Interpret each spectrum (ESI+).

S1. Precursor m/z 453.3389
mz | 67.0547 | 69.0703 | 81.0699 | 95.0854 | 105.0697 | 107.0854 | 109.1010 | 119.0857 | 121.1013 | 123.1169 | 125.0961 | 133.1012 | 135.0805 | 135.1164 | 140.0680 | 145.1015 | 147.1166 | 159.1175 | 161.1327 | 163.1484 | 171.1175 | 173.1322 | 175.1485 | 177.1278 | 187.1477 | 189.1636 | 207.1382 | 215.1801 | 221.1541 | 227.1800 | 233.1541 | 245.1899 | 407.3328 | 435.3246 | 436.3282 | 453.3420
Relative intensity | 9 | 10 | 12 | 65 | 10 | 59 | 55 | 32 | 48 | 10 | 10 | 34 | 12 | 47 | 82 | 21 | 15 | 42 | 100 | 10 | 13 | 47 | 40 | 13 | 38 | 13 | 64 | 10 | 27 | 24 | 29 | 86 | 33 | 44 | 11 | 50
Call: Ion formula C30H45O3+; adduct and structure open. tR 4.7 min.
Peak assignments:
  67.0547 C5H7+
  69.0703 C5H9+
  81.0699 C6H9+
  95.0854 C7H11+
  105.0697 C8H9+
  107.0854 C8H11+
  109.1010 C8H13+
  119.0857 C9H11+
  121.1013 C9H13+
  123.1169 C9H15+
  125.0961 C8H13O+
  133.1012 C10H13+
  135.0805 C9H11O+
  135.1164 C10H15+
  145.1015 C11H13+
  147.1166 C11H15+
  159.1175 C12H15+
  161.1327 C12H17+
  163.1484 C12H19+
  171.1175 C13H15+
  173.1322 C13H17+
  175.1485 C13H19+
  177.1278 C12H17O+
  187.1477 C14H19+
  189.1636 C14H21+
  207.1382 C13H19O2+
  215.1801 C16H23+
  221.1541 C14H21O2+
  227.1800 C17H23+
  233.1541 C15H21O2+
  245.1899 C17H25O+
  407.3328 C29H43O+ (CH2O2 lost)
  435.3246 C30H43O2+ (H2O lost)

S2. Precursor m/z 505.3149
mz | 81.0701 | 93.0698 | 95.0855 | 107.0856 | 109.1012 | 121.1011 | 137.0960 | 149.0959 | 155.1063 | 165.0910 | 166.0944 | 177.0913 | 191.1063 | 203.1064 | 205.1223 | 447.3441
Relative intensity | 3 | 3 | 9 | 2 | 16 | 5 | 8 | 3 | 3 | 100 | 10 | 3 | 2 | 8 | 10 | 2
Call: Ion formula C29H45O7+; adduct and structure open. tR 4.7 min.
Peak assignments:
  95.0855 C7H11+
  109.1012 C8H13+
  121.1011 C9H13+
  137.0960 C9H13O+
  165.0910 C10H13O2+
  203.1064 C13H15O2+
  205.1223 C13H17O2+

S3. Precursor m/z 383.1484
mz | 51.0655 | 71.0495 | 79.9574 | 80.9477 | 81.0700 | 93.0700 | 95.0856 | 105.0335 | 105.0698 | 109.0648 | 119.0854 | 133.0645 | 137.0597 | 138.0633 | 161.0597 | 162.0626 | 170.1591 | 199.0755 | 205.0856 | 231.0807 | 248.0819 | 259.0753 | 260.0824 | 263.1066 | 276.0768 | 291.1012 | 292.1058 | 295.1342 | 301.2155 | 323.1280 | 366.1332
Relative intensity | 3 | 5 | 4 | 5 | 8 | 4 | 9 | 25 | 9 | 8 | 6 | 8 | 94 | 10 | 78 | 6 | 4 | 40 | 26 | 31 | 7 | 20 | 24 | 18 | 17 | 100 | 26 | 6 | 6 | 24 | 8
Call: Ion formula C22H23O6+; adduct and structure open. tR 4.6 min.
Peak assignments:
  71.0495 C4H7O+
  81.0700 C6H9+
  93.0700 C7H9+
  95.0856 C7H11+
  105.0335 C7H5O+
  105.0698 C8H9+
  109.0648 C7H9O+
  119.0854 C9H11+
  133.0645 C9H9O+
  137.0597 C8H9O2+
  161.0597 C10H9O2+
  199.0755 C13H11O2+ (C9H12O4 lost)
  205.0856 C12H13O3+ (C10H10O3 lost)
  231.0807 C17H11O+ (C5H12O5 lost)
  260.0824 C18H12O2+•
  263.1066 C18H15O2+ (C4H8O4 lost)
  276.0768 C18H12O3+•
  291.1012 C19H15O3+ (C3H8O3 lost)
  295.1342 C19H19O3+ (C3H4O3 lost)
  323.1280 C20H19O4+ (C2H4O2 lost)

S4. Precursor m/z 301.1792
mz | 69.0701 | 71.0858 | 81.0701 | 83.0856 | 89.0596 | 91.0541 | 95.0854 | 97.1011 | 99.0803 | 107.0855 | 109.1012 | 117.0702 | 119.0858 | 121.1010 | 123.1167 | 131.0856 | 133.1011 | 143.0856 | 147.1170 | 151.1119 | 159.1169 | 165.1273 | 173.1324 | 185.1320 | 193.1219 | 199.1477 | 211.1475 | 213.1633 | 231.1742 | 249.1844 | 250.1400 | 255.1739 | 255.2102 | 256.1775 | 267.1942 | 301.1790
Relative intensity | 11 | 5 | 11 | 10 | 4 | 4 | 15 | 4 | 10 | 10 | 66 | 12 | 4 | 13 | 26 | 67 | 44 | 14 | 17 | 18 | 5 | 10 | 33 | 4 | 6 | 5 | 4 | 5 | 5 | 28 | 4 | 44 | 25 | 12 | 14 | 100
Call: Likely formula C19H24O3 ([M+H]+, ion C19H25O3+). tR 4.7 min.
Peak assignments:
  69.0701 C5H9+
  71.0858 C5H11+
  81.0701 C6H9+
  83.0856 C6H11+
  91.0541 C7H7+
  95.0854 C7H11+
  97.1011 C7H13+
  99.0803 C6H11O+
  107.0855 C8H11+ (C11H14O3 lost)
  109.1012 C8H13+ (C11H12O3 lost)
  117.0702 C9H9+ (C10H16O3 lost)
  119.0858 C9H11+ (C10H14O3 lost)
  121.1010 C9H13+ (C10H12O3 lost)
  123.1167 C9H15+ (C10H10O3 lost)
  131.0856 C10H11+ (C9H14O3 lost)
  133.1011 C10H13+ (C9H12O3 lost)
  143.0856 C11H11+ (C8H14O3 lost)
  147.1170 C11H15+ (C8H10O3 lost)
  151.1119 C10H15O+ (C9H10O2 lost)
  159.1169 C12H15+ (C7H10O3 lost)
  165.1273 C11H17O+ (C8H8O2 lost)
  173.1324 C13H17+ (C6H8O3 lost)
  185.1320 C14H17+ (C5H8O3 lost)
  193.1219 C12H17O2+ (C7H8O lost)
  199.1477 C15H19+ (C4H6O3 lost)
  211.1475 C16H19+ (C3H6O3 lost)
  213.1633 C16H21+ (C3H4O3 lost)
  231.1742 C16H23O+ (C3H2O2 lost)
  255.1739 C18H23O+ (CH2O2 lost)
  301.1790 C19H25O3+ precursor
Ranked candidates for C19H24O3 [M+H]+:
  Angustanoic acid G, CC(=O)c1ccc2c(c1)CCC1C(C)(C(=O)O)CCCC21C: 49%
  something else: 51%

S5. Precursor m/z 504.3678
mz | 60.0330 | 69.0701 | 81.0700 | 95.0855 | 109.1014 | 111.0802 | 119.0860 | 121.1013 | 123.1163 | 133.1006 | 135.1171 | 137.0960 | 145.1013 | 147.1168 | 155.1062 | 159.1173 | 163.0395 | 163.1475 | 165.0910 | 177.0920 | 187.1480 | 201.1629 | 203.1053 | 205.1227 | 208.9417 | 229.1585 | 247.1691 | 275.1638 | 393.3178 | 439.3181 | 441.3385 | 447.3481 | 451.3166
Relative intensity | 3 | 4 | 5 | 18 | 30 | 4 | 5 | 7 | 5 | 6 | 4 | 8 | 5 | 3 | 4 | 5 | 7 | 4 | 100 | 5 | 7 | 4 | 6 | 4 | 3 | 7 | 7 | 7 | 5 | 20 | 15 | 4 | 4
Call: Likely formula C30H46O5 ([M+NH4]+, ion C30H50NO5+). tR 4.7 min.
Peak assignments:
  81.0700 C6H9+
  95.0855 C7H11+
  109.1014 C8H13+
  119.0860 C9H11+
  121.1013 C9H13+
  123.1163 C9H15+
  133.1006 C10H13+
  135.1171 C10H15+
  137.0960 C9H13O+
  145.1013 C11H13+
  159.1173 C12H15+
  163.0395 C9H7O3+
  165.0910 C10H13O2+
  177.0920 C11H13O2+
  187.1480 C14H19+
  205.1227 C13H17O2+
  229.1585 C16H21O+
  247.1691 C16H23O2+
  275.1638 C17H23O3+
  439.3181 C29H43O3+ (CH7NO2 lost)
  441.3385 C29H45O3+ (CH5NO2 lost)
  447.3481 C28H47O4+ (C2H3NO lost)

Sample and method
Source: Mus musculus
Instrument: Q Exactive
Preparation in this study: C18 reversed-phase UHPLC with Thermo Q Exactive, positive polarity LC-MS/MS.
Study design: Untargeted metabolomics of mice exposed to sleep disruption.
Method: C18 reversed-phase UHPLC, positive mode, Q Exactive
Strain: C57BL/6N
Treatment: sleep disruption (group not specified)
Data set: ONR MouseStudy
Tags: Sleep disruption
